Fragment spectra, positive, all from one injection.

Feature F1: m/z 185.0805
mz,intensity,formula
81.034,150,C5H5O+ loss of C4H8O3
91.018,45,
95.049,109,C6H7O+ loss of C3H6O3
95.085,77,C7H11+ loss of C2H2O4
97.065,104,C6H9O+ loss of C3H4O3
99.044,57,C5H7O2+ loss of C4H6O2
111.044,122,C6H7O2+ loss of C3H6O2
111.080,92,C7H11O+ loss of C2H2O3
117.147,40,
121.065,215,C8H9O+ loss of CH2O2 + H2O
121.101,45,
123.080,73,C8H11O+ loss of CH2O3
125.023,114,C6H5O3+ loss of C3H8O
125.059,300,C7H9O2+ loss of C2H4O2
126.091,88,
129.069,104,
139.038,151,C7H7O3+ loss of C2H6O
139.075,832,C8H11O2+ loss of CH2O2
141.070,78,
149.059,177,C9H9O2+ loss of 2 H2O
153.018,104,
157.048,54,C7H9O4+ loss of C2H4
157.064,106,
157.101,114,
161.074,44,
167.033,151,
167.070,723,C9H11O3+ loss of H2O
167.106,95,
171.028,45,
178.179,44,
185.080,999,precursor
Assignment: Ion C9H13O4+, likely [M+H]+ of C9H12O4; structure open. Observed at 100 s.

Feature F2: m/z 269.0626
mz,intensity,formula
83.086,13,C6H11+ loss of C4H3NaO7
97.064,18,C6H9O+ loss of C4H5NaO6
111.139,11,
121.027,10,C7H5O2+ loss of C3H9NaO5
157.085,22,C8H13O3+ loss of C2HNaO4
165.052,11,C7H10NaO3+ loss of C3H4O4
165.091,12,
177.004,12,
177.089,12,
179.068,50,C8H12NaO3+ loss of C2H2O4
181.047,19,
205.049,19,
207.063,22,C9H12NaO4+ loss of CH2O3
209.044,29,C10H9O5+ loss of H5NaO2
223.058,37,
225.072,42,C9H14NaO5+ loss of CO2
243.052,13,
251.052,113,C10H12NaO6+ loss of H2O
251.088,36,
251.140,24,
259.858,13,
269.062,999,precursor
Assignment: Ion C10H14NaO7+, likely [M+Na]+ of C10H14O7; structure open. Observed at 90 s.

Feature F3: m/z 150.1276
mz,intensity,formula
91.054,458,C7H7+ loss of C3H9N
116.966,62,
119.085,721,C9H11+ loss of CH5N
122.059,17,
122.067,15,
132.044,188,
139.982,52,
150.127,999,precursor
Assignment: Ion formula C10H16N+; adduct and structure open. Likely class: Benzene and substituted derivatives. Observed at 98 s.

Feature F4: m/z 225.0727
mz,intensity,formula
95.048,9,
99.043,16,C5H7O2+ loss of C4H7NaO3
105.032,10,C7H5O+ loss of C2H9NaO4
107.085,8,
109.064,12,C7H9O+ loss of C2H5NaO4
123.043,9,
123.079,8,
135.079,9,
137.059,22,C8H9O2+ loss of CH5NaO3
147.043,10,C9H7O2+ loss of H7NaO3
151.037,9,
151.074,23,C9H11O2+ loss of H3NaO3
153.053,8,
161.058,13,
163.073,8,
165.054,35,C9H9O3+ loss of H5NaO2
165.090,15,
167.068,8,
179.069,120,
179.105,13,
180.064,6,
183.065,23,C9H11O4+ loss of H3NaO
197.079,16,
197.093,7,
207.063,241,C9H12NaO4+ loss of H2O
207.096,20,
207.114,12,
207.137,9,
225.073,999,precursor
Assignment: Ion C9H14NaO5+, likely [M+Na]+ of C9H14O5; structure open. Observed at 106 s.

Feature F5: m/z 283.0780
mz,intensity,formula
62.906,9,
95.085,13,C7H11+ loss of C4H5NaO7
105.041,10,
123.008,15,
124.130,11,
125.867,9,
137.059,17,C8H9O2+ loss of C3H7NaO5
167.030,16,C6H8NaO4+ loss of C5H8O3
172.927,11,
181.047,11,C7H10NaO4+ loss of C4H6O3
193.083,16,C9H14NaO3+ loss of C2H2O4
195.062,17,C8H12NaO4+ loss of C3H4O3
221.077,22,C10H14NaO4+ loss of CH2O3
223.058,12,
237.074,34,
237.125,17,
239.053,14,
239.089,18,C10H16NaO5+ loss of CO2
265.067,117,C11H14NaO6+ loss of H2O
265.120,19,
265.157,15,
265.985,11,
283.077,999,precursor
Assignment: Ion formula C11H16NaO7+; adduct and structure open. Observed at 88 s.

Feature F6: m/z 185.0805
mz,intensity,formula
61.920,48,
67.966,48,
94.087,50,
95.049,119,C6H7O+ loss of C3H6O3
95.085,77,C7H11+ loss of C2H2O4
97.065,124,C6H9O+ loss of C3H4O3
100.095,53,
111.044,211,C6H7O2+ loss of C3H6O2
111.080,115,C7H11O+ loss of C2H2O3
118.853,53,
121.065,146,C8H9O+ loss of CH2O2 + H2O
123.080,54,C8H11O+ loss of CH2O3
125.023,194,C6H5O3+ loss of C3H8O
125.059,263,C7H9O2+ loss of C2H4O2
125.095,57,
129.070,124,
139.038,147,C7H7O3+ loss of C2H6O
139.075,663,C8H11O2+ loss of CH2O2
141.055,75,C7H9O3+ loss of C2H4O
143.085,85,
149.060,112,C9H9O2+ loss of 2 H2O
153.019,70,
153.055,85,C8H9O3+ loss of CH4O
157.065,145,
157.087,59,
157.102,96,
161.011,58,
165.197,45,
167.034,127,
167.070,524,C9H11O3+ loss of H2O
167.107,138,
185.081,999,precursor
Assignment: Ion C9H13O4+, likely [M+H]+ of C9H12O4; structure open. Observed at 85 s.

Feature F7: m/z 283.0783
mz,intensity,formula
93.877,6,
145.940,6,
167.031,17,C6H8NaO4+ loss of C5H8O3
175.076,7,
176.970,6,
177.101,24,
179.070,9,C10H11O3+ loss of CH5NaO4
185.042,6,C6H10NaO5+ loss of C5H6O2
193.083,14,C9H14NaO3+ loss of C2H2O4
195.062,21,C8H12NaO4+ loss of C3H4O3
198.963,6,
209.078,12,C9H14NaO4+ loss of C2H2O3
214.748,6,
219.065,10,
221.078,23,C10H14NaO4+ loss of CH2O3
223.058,11,C11H11O5+ loss of H5NaO2
237.072,30,C10H14NaO5+ loss of CH2O2
238.064,5,
239.089,23,C10H16NaO5+ loss of CO2
241.122,7,
241.998,10,
260.010,9,
265.067,132,C11H14NaO6+ loss of H2O
283.078,999,precursor
Assignment: Ion C11H16NaO7+, likely [M+Na]+ of C11H16O7; structure open. Observed at 103 s.

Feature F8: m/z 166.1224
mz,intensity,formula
138.091,33,
142.966,42,
148.112,999,C10H14N+ loss of H2O
166.122,547,precursor
Assignment: Ion formula C10H16NO+; adduct and structure open. Likely class: Benzene and substituted derivatives. Observed at 87 s.

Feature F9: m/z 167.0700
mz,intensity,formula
79.054,15,C6H7+ loss of C3H4O3
83.049,12,C5H7O+ loss of C4H4O2
91.053,8,
93.069,41,C7H9+ loss of C2H2O3
95.048,9,C6H7O+ loss of C3H4O2
95.085,8,C7H11+ loss of C2O3
97.064,21,C6H9O+ loss of C3H2O2
99.044,88,
103.053,6,
107.049,37,C7H7O+ loss of C2H4O2
107.085,31,
109.065,18,C7H9O+ loss of C2H2O2
111.043,14,C6H7O2+ loss of C3H4O
111.080,18,C7H11O+ loss of C2O2
121.064,275,C8H9O+ loss of CH2O2
121.101,23,
123.080,17,
125.059,84,C7H9O2+ loss of C2H2O
125.095,16,
135.043,9,C8H7O2+ loss of CH4O
139.038,13,C7H7O3+ loss of C2H4
139.075,103,C8H11O2+ loss of CO
139.111,9,
140.033,8,
149.059,226,C9H9O2+ loss of H2O
149.096,42,
149.115,10,
152.061,11,
165.068,21,
167.069,999,precursor
Assignment: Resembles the [M+H-H2O]+ spectrum of 3,4-dihydroxyphenylglycol (OCC(O)c1ccc(O)c(O)c1, m/z 153.0546); the precursor differs by +CH2. Ion formula C9H11O3+. Reads as one more CH2 (methylated form or homolog). Treat the relationship as a lead only. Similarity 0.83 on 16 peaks. Observed at 99 s.

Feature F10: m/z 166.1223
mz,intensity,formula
138.091,24,
142.967,32,
148.112,999,C10H14N+ loss of H2O
166.122,517,precursor
Assignment: Ion formula C10H16NO+; adduct and structure open. Observed at 88 s.

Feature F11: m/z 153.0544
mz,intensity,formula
67.981,5,
79.054,32,C6H7+ loss of C2H2O3
81.069,16,C6H9+ loss of C2O3
81.982,5,
83.049,18,C5H7O+ loss of C3H2O2
93.070,23,
95.049,30,C6H7O+ loss of C2H2O2
97.064,54,C6H9O+ loss of C2O2
97.973,6,
98.859,6,
99.942,6,
104.958,5,
107.049,167,C7H7O+ loss of CH2O2
107.085,46,
107.865,6,
109.064,29,C7H9O+ loss of CO2
111.044,108,C6H7O2+ loss of C2H2O
111.080,43,
121.039,6,
125.022,14,C6H5O3+ loss of C2H4
125.059,234,C7H9O2+ loss of CO
125.096,26,
135.044,93,C8H7O2+ loss of H2O
135.080,57,
135.116,9,
139.050,6,
143.070,21,
153.054,999,precursor
Assignment: Ion formula C8H9O3+; adduct and structure open. Observed at 85 s.

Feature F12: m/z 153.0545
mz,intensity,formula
68.046,5,
79.054,17,C6H7+ loss of C2H2O3
81.070,14,C6H9+ loss of C2O3
83.049,20,C5H7O+ loss of C3H2O2
93.029,5,
93.034,8,
93.070,25,
95.049,26,C6H7O+ loss of C2H2O2
97.064,41,C6H9O+ loss of C2O2
107.049,185,C7H7O+ loss of CH2O2
107.085,42,
109.064,30,C7H9O+ loss of CO2
109.101,13,
111.044,88,C6H7O2+ loss of C2H2O
111.080,34,
125.023,10,C6H5O3+ loss of C2H4
125.059,238,C7H9O2+ loss of CO
125.096,19,
135.044,72,C8H7O2+ loss of H2O
135.080,39,
135.117,5,
139.034,5,
139.050,13,
143.070,49,
145.018,5,
153.055,999,precursor
Assignment: Ion formula C8H9O3+; adduct and structure open. Observed at 97 s.

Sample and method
Source given for the study: environmental samples
Acquired on: LTQ Orbitrap Elite
Setting: coastal air
Latitude and longitude as deposited: 32.58 N, 117.13 W
Method: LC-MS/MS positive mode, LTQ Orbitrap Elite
Material: aerosol
Site: Imperial Beach
Project: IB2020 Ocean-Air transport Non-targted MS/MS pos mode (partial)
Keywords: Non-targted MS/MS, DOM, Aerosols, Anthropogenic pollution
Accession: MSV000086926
